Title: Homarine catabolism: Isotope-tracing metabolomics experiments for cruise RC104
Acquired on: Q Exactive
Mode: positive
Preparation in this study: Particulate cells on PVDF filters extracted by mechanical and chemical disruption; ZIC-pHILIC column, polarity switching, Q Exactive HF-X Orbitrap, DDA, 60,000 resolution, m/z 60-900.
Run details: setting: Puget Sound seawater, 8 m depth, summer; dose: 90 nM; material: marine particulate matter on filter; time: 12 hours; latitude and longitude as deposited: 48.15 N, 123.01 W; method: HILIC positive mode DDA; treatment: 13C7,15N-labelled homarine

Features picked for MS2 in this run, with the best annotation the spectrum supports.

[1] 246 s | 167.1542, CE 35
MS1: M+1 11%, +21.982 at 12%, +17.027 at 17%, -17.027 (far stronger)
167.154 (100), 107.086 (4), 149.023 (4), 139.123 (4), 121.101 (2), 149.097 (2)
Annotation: Ion formula C10H19N2+; adduct and structure open. Confidence 0.97.
Peak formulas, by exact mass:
- 107.086: C8H11+ (C2H8N2 lost)
- 121.101: C9H13+ (CH6N2 lost)
- 139.123: C8H15N2+ (C2H4 lost)
- 167.154: C10H19N2+ precursor

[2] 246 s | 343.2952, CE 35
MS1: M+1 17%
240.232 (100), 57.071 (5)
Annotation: C19H39N2O3, seen as [M]+. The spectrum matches Lauramidopropyl betaine, CCCCCCCCCCCC(=O)NCCC[N+](C)(C)CC(=O)O (MSI level 2). Branching and double-bond position are not determined by this spectrum.
Peak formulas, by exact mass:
- 57.071: C4H9+
- 240.232: C15H30NO+ (C4H9NO2 lost)

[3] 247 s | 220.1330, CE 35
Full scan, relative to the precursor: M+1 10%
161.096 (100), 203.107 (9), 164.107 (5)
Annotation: Ion formula C13H18NO2+; adduct and structure open. Confidence 0.98.
Peak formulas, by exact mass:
- 161.096: C11H13O+ (C2H5NO lost)
- 164.107: C10H14NO+ (C3H4O lost)
- 203.107: C13H15O2+ (NH3 lost)

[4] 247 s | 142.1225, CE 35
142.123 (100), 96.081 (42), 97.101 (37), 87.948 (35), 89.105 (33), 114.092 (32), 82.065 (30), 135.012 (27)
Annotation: Ion formula C8H16NO+; adduct and structure open. Confidence 0.94.
Peak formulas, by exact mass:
- 82.065: C5H8N+ (C3H8O lost)
- 96.081: C6H10N+ (C2H6O lost)
- 97.101: C7H13+ (CH3NO lost)
- 114.092: C6H12NO+ (C2H4 lost)
- 142.123: C8H16NO+ precursor
Chance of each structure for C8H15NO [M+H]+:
- 5% 5-ethyl-1-methyl-1-oxido-3,6-dihydro-2H-pyridin-1-ium, CCC1=CCC[N+](C)([O-])C1
- 4% 2,3,3a,5,6,7,8,8a-octahydro-1H-oxepino[3,2-b]pyrrole, C1CCC2NCCC2OC1
- 3% CCCC(C#N)CC(C)O (in silico)
- 88% none of these

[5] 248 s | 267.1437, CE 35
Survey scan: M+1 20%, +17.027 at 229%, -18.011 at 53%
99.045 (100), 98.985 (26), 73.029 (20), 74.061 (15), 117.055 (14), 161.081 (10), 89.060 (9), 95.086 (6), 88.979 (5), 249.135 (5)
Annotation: Likely formula C11H22O7 ([M+H]+, ion C11H23O7+). Confidence 0.95.
Peak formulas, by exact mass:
- 73.029: C3H5O2+ (C8H18O5 lost)
- 89.060: C4H9O2+ (C7H14O5 lost)
- 95.086: C7H11+ (C4H12O7 lost)
- 99.045: C5H7O2+ (C6H16O5 lost)
- 117.055: C5H9O3+ (C6H14O4 lost)
- 161.081: C7H13O4+ (C4H10O3 lost)
Chance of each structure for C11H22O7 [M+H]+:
- 4% O=C(O)CCOCCOCCOCCOCCO (in silico)
- 3% O=C(CCO)OCCOCCOCCOCCO (in silico)
- 3% O=C(CCOCCO)OCCOCCOCCO (in silico)
- 90% none of these

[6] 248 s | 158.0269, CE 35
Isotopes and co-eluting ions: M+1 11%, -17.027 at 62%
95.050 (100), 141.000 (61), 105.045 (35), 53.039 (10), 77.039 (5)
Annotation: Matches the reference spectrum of Benzenesulfonamide. Formula C6H7NO2S, ion [M+H]+, structure N=S(=O)(O)c1ccccc1.
Peak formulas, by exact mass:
- 53.039: C4H5+ (C2H3NO2S lost)
- 77.039: C6H5+ phenyl
- 95.050: C6H7O+ (HNOS lost)
- 141.000: C6H5O2S+ (NH3 lost)

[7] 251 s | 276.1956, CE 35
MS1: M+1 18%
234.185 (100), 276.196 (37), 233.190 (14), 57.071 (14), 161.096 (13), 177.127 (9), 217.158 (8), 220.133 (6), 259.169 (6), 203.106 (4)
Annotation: Ion formula C17H26NO2+; adduct and structure open. Confidence 0.93.
Peak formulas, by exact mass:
- 57.071: C4H9+
- 161.096: C11H13O+ (C6H13NO lost)
- 177.127: C12H17O+ (C5H9NO lost)
- 203.106: C13H15O2+ (C4H11N lost)
- 217.158: C15H21O+ (C2H5NO lost)
- 220.133: C13H18NO2+ (C4H8 lost)
- 233.190: C16H25O+ (HNCO lost)
- 234.185: C15H24NO+ (C2H2O lost)
- 259.169: C17H23O2+ (NH3 lost)
- 276.196: C17H26NO2+ precursor
Chance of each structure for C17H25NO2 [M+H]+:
- 10% CC(C)(C)c1cc(C2CC(=O)N2)cc(C(C)(C)C)c1O (in silico)
- 3% 3-(3,5-ditert-butyl-2-hydroxyphenyl)prop-2-enamide, CC(C)(C)c1cc(C=CC(N)=O)c(O)c(C(C)(C)C)c1
- 87% none of these

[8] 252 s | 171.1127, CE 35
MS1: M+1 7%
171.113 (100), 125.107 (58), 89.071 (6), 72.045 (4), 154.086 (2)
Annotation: Likely formula C8H14N2O2 ([M+H]+, ion C8H15N2O2+). Confidence 0.85.
Peak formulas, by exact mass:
- 72.045: C3H6NO+ (C5H9NO lost)
- 89.071: C3H9N2O+ (C5H6O lost)
- 125.107: C7H13N2+ (CH2O2 lost)
- 154.086: C8H12NO2+ (NH3 lost)
- 171.113: C8H15N2O2+ precursor

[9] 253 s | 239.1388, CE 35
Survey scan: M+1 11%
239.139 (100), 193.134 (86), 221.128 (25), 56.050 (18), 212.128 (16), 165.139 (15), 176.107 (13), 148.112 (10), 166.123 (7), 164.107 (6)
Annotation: Ion formula C12H19N2O3+; adduct and structure open. Confidence 0.98.
Peak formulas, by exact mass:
- 56.050: C3H6N+ (C9H13NO3 lost)
- 148.112: C10H14N+ (C2H5NO3 lost)
- 164.107: C10H14NO+ (C2H5NO2 lost)
- 165.139: C10H17N2+ (C2H2O3 lost)
- 166.123: C10H16NO+ (C2H3NO2 lost)
- 176.107: C11H14NO+ (CH5NO2 lost)
- 193.134: C11H17N2O+ (CH2O2 lost)
- 212.128: C11H18NO3+ (HCN lost)
- 221.128: C12H17N2O2+ (H2O lost)
- 239.139: C12H19N2O3+ precursor

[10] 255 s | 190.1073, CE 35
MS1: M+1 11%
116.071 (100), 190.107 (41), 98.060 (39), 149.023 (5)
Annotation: Ion formula C8H16NO4+; adduct and structure open. Confidence 1.00.
Peak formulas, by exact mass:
- 98.060: C5H8NO+ (C3H8O3 lost)
- 116.071: C5H10NO2+ (C3H6O2 lost)
- 190.107: C8H16NO4+ precursor

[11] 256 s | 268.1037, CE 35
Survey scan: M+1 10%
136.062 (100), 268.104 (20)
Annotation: Ion formula C10H14N5O4+; adduct and structure open. Confidence 0.94.
Peak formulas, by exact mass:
- 136.062: C5H6N5+ (C5H8O4 lost)
- 268.104: C10H14N5O4+ precursor
Chance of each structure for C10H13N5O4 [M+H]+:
- 14% 2-(hydroxymethyl)-5-(2-imino-1H-purin-9-yl)oxolane-3,4-diol, N=c1nc2c(c[nH]1)ncn2C1OC(CO)C(O)C1O
- 8% Adenosine, Nc1ncnc2c1ncn2C1OC(CO)C(O)C1O
- 6% 2-(6-aminopurin-9-yl)-5-methoxyoxolane-3,4-diol, COC1OC(n2cnc3c(N)ncnc32)C(O)C1O
- 72% none of these

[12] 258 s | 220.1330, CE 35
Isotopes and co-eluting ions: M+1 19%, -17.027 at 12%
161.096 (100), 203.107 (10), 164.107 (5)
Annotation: Ion formula C13H18NO2+; adduct and structure open. Confidence 0.98.
Peak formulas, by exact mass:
- 161.096: C11H13O+ (C2H5NO lost)
- 164.107: C10H14NO+ (C3H4O lost)
- 203.107: C13H15O2+ (NH3 lost)

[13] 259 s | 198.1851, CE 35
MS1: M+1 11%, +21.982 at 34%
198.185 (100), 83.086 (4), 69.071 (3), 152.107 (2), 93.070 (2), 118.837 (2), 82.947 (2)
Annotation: Ion formula C12H24NO+; adduct and structure open. Confidence 1.00.
Peak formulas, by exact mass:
- 69.071: C5H9+ (C7H15NO lost)
- 83.086: C6H11+ (C6H13NO lost)
- 93.070: C7H9+ (C5H15NO lost)
- 198.185: C12H24NO+ precursor

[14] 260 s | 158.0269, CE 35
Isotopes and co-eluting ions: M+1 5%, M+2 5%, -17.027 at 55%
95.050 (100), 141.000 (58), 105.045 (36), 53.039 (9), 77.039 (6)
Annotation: Putatively Benzenesulfonamide (C6H7NO2S, [M+H]+): N=S(=O)(O)c1ccccc1.
Peak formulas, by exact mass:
- 53.039: C4H5+ (C2H3NO2S lost)
- 77.039: C6H5+ phenyl
- 95.050: C6H7O+ (HNOS lost)
- 141.000: C6H5O2S+ (NH3 lost)

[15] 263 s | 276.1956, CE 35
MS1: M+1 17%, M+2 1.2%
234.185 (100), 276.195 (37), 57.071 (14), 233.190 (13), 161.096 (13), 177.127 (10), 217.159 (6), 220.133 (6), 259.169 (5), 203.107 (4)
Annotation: Ion formula C17H26NO2+; adduct and structure open. Confidence 0.93.
Peak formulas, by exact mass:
- 57.071: C4H9+
- 161.096: C11H13O+ (C6H13NO lost)
- 177.127: C12H17O+ (C5H9NO lost)
- 203.107: C13H15O2+ (C4H11N lost)
- 217.159: C15H21O+ (C2H5NO lost)
- 220.133: C13H18NO2+ (C4H8 lost)
- 233.190: C16H25O+ (HNCO lost)
- 234.185: C15H24NO+ (C2H2O lost)
- 259.169: C17H23O2+ (NH3 lost)
- 276.195: C17H26NO2+ precursor
Chance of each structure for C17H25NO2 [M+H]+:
- 10% CC(C)(C)c1cc(C2CC(=O)N2)cc(C(C)(C)C)c1O (in silico)
- 3% 3-(3,5-ditert-butyl-2-hydroxyphenyl)prop-2-enamide, CC(C)(C)c1cc(C=CC(N)=O)c(O)c(C(C)(C)C)c1
- 87% none of these

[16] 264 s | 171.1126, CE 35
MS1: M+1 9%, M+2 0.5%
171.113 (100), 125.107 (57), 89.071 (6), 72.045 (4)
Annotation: Likely formula C8H14N2O2 ([M+H]+, ion C8H15N2O2+). Confidence 0.85.
Peak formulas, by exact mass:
- 72.045: C3H6NO+ (C5H9NO lost)
- 89.071: C3H9N2O+ (C5H6O lost)
- 125.107: C7H13N2+ (CH2O2 lost)
- 171.113: C8H15N2O2+ precursor

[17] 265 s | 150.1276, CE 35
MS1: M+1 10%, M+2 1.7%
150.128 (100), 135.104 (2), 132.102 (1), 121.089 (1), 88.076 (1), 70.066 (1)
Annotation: Ion formula C10H16N+; adduct and structure open. Confidence 0.92.
Peak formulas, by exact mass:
- 70.066: C4H8N+ (C6H8 lost)
- 121.089: C8H11N+•
- 135.104: C9H13N+•
- 150.128: C10H16N+ precursor

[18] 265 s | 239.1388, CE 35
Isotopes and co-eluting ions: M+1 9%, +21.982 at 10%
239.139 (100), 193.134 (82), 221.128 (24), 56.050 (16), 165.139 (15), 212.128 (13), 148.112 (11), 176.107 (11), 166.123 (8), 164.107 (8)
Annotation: Ion formula C12H19N2O3+; adduct and structure open. Confidence 0.98.
Peak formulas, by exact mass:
- 56.050: C3H6N+ (C9H13NO3 lost)
- 148.112: C10H14N+ (C2H5NO3 lost)
- 164.107: C10H14NO+ (C2H5NO2 lost)
- 165.139: C10H17N2+ (C2H2O3 lost)
- 166.123: C10H16NO+ (C2H3NO2 lost)
- 176.107: C11H14NO+ (CH5NO2 lost)
- 193.134: C11H17N2O+ (CH2O2 lost)
- 212.128: C11H18NO3+ (HCN lost)
- 221.128: C12H17N2O2+ (H2O lost)
- 239.139: C12H19N2O3+ precursor

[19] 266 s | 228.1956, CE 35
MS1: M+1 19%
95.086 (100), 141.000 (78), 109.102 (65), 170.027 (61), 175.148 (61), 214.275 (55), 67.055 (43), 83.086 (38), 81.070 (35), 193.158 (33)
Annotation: Ion formula C13H26NO2+; adduct and structure open. Confidence 1.00.
Peak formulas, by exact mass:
- 67.055: C5H7+ (C8H19NO2 lost)
- 81.070: C6H9+ (C7H17NO2 lost)
- 83.086: C6H11+ (C7H15NO2 lost)
- 95.086: C7H11+ (C6H15NO2 lost)
- 109.102: C8H13+ (C5H13NO2 lost)
- 175.148: C13H19+ (2 H2O + NH3 lost)
- 193.158: C13H21O+ (H2O + NH3 lost)

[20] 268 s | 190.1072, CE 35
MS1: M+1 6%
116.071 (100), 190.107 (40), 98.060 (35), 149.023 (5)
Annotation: Ion formula C8H16NO4+; adduct and structure open. Confidence 1.00.
Peak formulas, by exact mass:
- 98.060: C5H8NO+ (C3H8O3 lost)
- 116.071: C5H10NO2+ (C3H6O2 lost)
- 190.107: C8H16NO4+ precursor

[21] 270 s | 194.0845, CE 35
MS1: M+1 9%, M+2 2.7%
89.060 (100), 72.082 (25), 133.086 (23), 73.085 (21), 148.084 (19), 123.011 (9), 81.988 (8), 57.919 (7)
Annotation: Ion formula C7H16NO3S+; adduct and structure open. Confidence 0.90.
Peak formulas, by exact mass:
- 72.082: C4H10N+ (C3H6O3S lost)
- 89.060: C4H9O2+ (C3H7NOS lost)
- 123.011: C3H7O3S+ (C4H9N lost)
- 133.086: C6H13O3+ (CH3NS lost)

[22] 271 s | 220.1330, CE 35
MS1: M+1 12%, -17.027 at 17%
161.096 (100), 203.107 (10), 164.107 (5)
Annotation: Ion formula C13H18NO2+; adduct and structure open. Confidence 0.98.
Peak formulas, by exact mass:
- 161.096: C11H13O+ (C2H5NO lost)
- 164.107: C10H14NO+ (C3H4O lost)
- 203.107: C13H15O2+ (NH3 lost)

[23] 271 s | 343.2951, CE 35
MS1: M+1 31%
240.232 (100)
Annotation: [M]+, C19H39N2O3, CCCCCCCCCCCC(=O)NCCC[N+](C)(C)CC(=O)O, Lauramidopropyl betaine [level 2] Branching and double-bond position are not determined by this spectrum.
Peak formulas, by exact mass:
- 240.232: C15H30NO+ (C4H9NO2 lost)

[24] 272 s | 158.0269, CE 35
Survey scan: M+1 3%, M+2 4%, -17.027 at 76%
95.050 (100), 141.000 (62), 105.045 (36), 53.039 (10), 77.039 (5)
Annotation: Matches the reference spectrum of Benzenesulfonamide. Formula C6H7NO2S, ion [M+H]+, structure N=S(=O)(O)c1ccccc1.
Peak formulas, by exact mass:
- 53.039: C4H5+ (C2H3NO2S lost)
- 77.039: C6H5+ phenyl
- 95.050: C6H7O+ (HNOS lost)
- 141.000: C6H5O2S+ (NH3 lost)

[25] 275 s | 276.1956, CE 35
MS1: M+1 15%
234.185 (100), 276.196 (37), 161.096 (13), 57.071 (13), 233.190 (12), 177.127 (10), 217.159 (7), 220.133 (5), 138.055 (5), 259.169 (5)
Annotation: Ion formula C17H26NO2+; adduct and structure open. Confidence 0.93.
Peak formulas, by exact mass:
- 57.071: C4H9+
- 138.055: C7H8NO2+ (C10H18 lost)
- 161.096: C11H13O+ (C6H13NO lost)
- 177.127: C12H17O+ (C5H9NO lost)
- 217.159: C15H21O+ (C2H5NO lost)
- 220.133: C13H18NO2+ (C4H8 lost)
- 233.190: C16H25O+ (HNCO lost)
- 234.185: C15H24NO+ (C2H2O lost)
- 259.169: C17H23O2+ (NH3 lost)
- 276.196: C17H26NO2+ precursor
Chance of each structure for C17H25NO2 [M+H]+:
- 10% CC(C)(C)c1cc(C2CC(=O)N2)cc(C(C)(C)C)c1O (in silico)
- 3% 3-(3,5-ditert-butyl-2-hydroxyphenyl)prop-2-enamide, CC(C)(C)c1cc(C=CC(N)=O)c(O)c(C(C)(C)C)c1
- 87% none of these

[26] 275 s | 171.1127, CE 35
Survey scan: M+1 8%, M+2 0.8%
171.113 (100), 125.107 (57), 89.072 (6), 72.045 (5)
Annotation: Ion formula C8H15N2O2+; adduct and structure open. Confidence 1.00.
Peak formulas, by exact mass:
- 72.045: C3H6NO+ (C5H9NO lost)
- 89.072: C3H9N2O+ (C5H6O lost)
- 125.107: C7H13N2+ (CH2O2 lost)
- 171.113: C8H15N2O2+ precursor

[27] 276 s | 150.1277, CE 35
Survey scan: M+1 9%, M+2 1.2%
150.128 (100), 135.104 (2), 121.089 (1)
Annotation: Ion formula C10H16N+; adduct and structure open. Confidence 1.00.
Peak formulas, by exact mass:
- 121.089: C8H11N+•
- 135.104: C9H13N+•
- 150.128: C10H16N+ precursor

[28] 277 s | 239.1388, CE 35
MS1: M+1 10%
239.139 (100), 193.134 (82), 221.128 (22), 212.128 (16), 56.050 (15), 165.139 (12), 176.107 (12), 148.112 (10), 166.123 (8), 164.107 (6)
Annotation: Ion formula C12H19N2O3+; adduct and structure open. Confidence 0.98.
Peak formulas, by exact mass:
- 56.050: C3H6N+ (C9H13NO3 lost)
- 148.112: C10H14N+ (C2H5NO3 lost)
- 164.107: C10H14NO+ (C2H5NO2 lost)
- 165.139: C10H17N2+ (C2H2O3 lost)
- 166.123: C10H16NO+ (C2H3NO2 lost)
- 176.107: C11H14NO+ (CH5NO2 lost)
- 193.134: C11H17N2O+ (CH2O2 lost)
- 212.128: C11H18NO3+ (HCN lost)
- 221.128: C12H17N2O2+ (H2O lost)
- 239.139: C12H19N2O3+ precursor

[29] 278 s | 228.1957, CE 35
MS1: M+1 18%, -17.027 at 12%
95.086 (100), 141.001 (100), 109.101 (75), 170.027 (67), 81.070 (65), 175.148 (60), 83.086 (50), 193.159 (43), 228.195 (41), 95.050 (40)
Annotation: Ion formula C13H26NO2+; adduct and structure open. Confidence 1.00.
Peak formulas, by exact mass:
- 81.070: C6H9+ (C7H17NO2 lost)
- 83.086: C6H11+ (C7H15NO2 lost)
- 95.050: C6H7O+ (C7H19NO lost)
- 95.086: C7H11+ (C6H15NO2 lost)
- 109.101: C8H13+ (C5H13NO2 lost)
- 175.148: C13H19+ (2 H2O + NH3 lost)
- 193.159: C13H21O+ (H2O + NH3 lost)
- 228.195: C13H26NO2+ precursor

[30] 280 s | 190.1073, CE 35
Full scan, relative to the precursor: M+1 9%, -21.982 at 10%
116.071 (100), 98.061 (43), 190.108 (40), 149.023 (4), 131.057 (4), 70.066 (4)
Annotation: Ion formula C8H16NO4+; adduct and structure open. Likely class: Carboxylic acids and derivatives. Confidence 1.00.
Peak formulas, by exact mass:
- 70.066: C4H8N+ (C4H8O4 lost)
- 98.061: C5H8NO+ (C3H8O3 lost)
- 116.071: C5H10NO2+ (C3H6O2 lost)
- 190.108: C8H16NO4+ precursor
